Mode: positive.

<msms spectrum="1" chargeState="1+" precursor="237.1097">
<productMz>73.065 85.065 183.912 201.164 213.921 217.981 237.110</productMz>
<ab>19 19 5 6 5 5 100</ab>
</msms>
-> Likely formula C11H18O4 ([M+Na]+, ion C11H18NaO4+). Another ion of the same compound would help confirm this. (p = 0.92). RT 3.5 min.
Assigned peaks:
- 237.110 C11H18NaO4+ (precursor)
- 85.065 C5H9O+ loss of C6H9NaO3
- 73.065 C4H9O+ loss of C7H9NaO3

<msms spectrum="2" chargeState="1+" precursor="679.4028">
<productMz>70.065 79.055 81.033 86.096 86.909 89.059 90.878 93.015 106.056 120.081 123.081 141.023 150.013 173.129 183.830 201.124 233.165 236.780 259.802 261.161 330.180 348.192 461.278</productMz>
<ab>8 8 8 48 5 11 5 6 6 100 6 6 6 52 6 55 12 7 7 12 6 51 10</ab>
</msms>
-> Likely formula C33H54N6O9 ([M+H]+, ion C33H55N6O9+). Likely class: Polypeptides. (p = 0.97). RT 3.7 min.
Assigned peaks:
- 461.278 C26H39NO6+•
- 348.192 C18H26N3O4+
- 330.180 C18H24N3O3+
- 261.161 C15H21N2O2+
- 233.165 C14H21N2O+
- 201.124 C9H17N2O3+
- 173.129 C8H17N2O2+
- 123.081 C8H11O+
- 120.081 C8H10N+
- 86.096 C5H12N+
- 81.033 C5H5O+
- 79.055 C6H7+
- 70.065 C4H8N+

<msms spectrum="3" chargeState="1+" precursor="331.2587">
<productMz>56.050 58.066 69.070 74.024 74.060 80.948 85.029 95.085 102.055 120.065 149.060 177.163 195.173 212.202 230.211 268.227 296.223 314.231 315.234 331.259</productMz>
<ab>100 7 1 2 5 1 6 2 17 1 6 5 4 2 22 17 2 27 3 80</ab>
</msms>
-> Likely formula C17H34N2O4 ([M+H]+, ion C17H35N2O4+). Likely class: Carboxylic acids and derivatives. (p = 0.93). RT 3.9 min.
Assigned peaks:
- 331.259 C17H35N2O4+ (precursor)
- 314.231 C17H32NO4+ loss of NH3
- 268.227 C16H30NO2+ loss of CH5NO2
- 230.211 C13H28NO2+ loss of C4H7NO2
- 195.173 C13H23O+ loss of C4H12N2O3
- 177.163 C13H21+ loss of C4H14N2O4
- 149.060 C9H9O2+ loss of C8H26N2O2
- 102.055 C4H8NO2+
- 85.029 C4H5O2+
- 74.060 C3H8NO+
- 58.066 C3H8N+
- 56.050 C3H6N+

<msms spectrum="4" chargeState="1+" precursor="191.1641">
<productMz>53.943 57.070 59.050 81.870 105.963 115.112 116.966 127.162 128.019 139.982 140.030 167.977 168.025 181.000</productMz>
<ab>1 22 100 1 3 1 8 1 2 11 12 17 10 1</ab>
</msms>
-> Likely formula C10H22O3 ([M+H]+, ion C10H23O3+). Likely class: Organooxygen compounds. (p = 0.98). RT 4.0 min.
Assigned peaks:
- 59.050 C3H7O+ loss of C7H16O2
- 57.070 C4H9+ loss of C6H14O3
Ranked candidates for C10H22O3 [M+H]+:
- 0.21 1-(1-butoxypropan-2-yloxy)propan-2-ol, CCCCOCC(C)OCC(C)O
- 0.05 3-(3-butoxypropoxy)propan-1-ol, CCCCOCCCOCCCO (in silico)
- 0.04 2-(2-butoxypropoxy)propan-1-ol, CCCCOC(C)COC(C)CO
- 0.70 other

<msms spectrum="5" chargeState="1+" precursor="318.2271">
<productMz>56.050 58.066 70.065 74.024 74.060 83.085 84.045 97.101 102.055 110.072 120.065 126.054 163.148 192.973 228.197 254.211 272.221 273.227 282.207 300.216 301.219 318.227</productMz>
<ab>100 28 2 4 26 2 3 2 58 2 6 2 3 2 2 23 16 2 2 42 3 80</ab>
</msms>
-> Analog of 3-hydroxylauroyl L-2-aminoadipic acid (CCCCCCCCCC(O)CC(=O)NC(CCCC(=O)O)C(=O)O); mass difference -42.0106, -C2H2O. 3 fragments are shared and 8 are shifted. Likely C16H31NO5, observed as [M+H]+. The scaffold is a hypothesis. RT 4.0 min.
Assigned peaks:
- 318.227 C16H32NO5+ (precursor)
- 300.216 C16H30NO4+ loss of H2O
- 282.207 C16H28NO3+ loss of 2 H2O
- 272.221 C15H30NO3+ loss of CH2O2
- 254.211 C15H28NO2+ loss of CH2O2 + H2O
- 163.148 C12H19+ loss of C4H13NO5
- 120.065 C4H10NO3+ loss of C12H22O2
- 102.055 C4H8NO2+
- 97.101 C7H13+
- 83.085 C6H11+
- 74.060 C3H8NO+
- 70.065 C4H8N+
- 56.050 C3H6N+

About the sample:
Organism or sample type: Homo sapiens
MS platform: Q Exactive
Preparation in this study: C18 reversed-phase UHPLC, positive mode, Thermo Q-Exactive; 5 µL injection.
Sample: time: waking; method: C18 reversed-phase, positive mode, Q Exactive
Title: SEED - - part 1 Jan 2018
Tags: SEED, Human
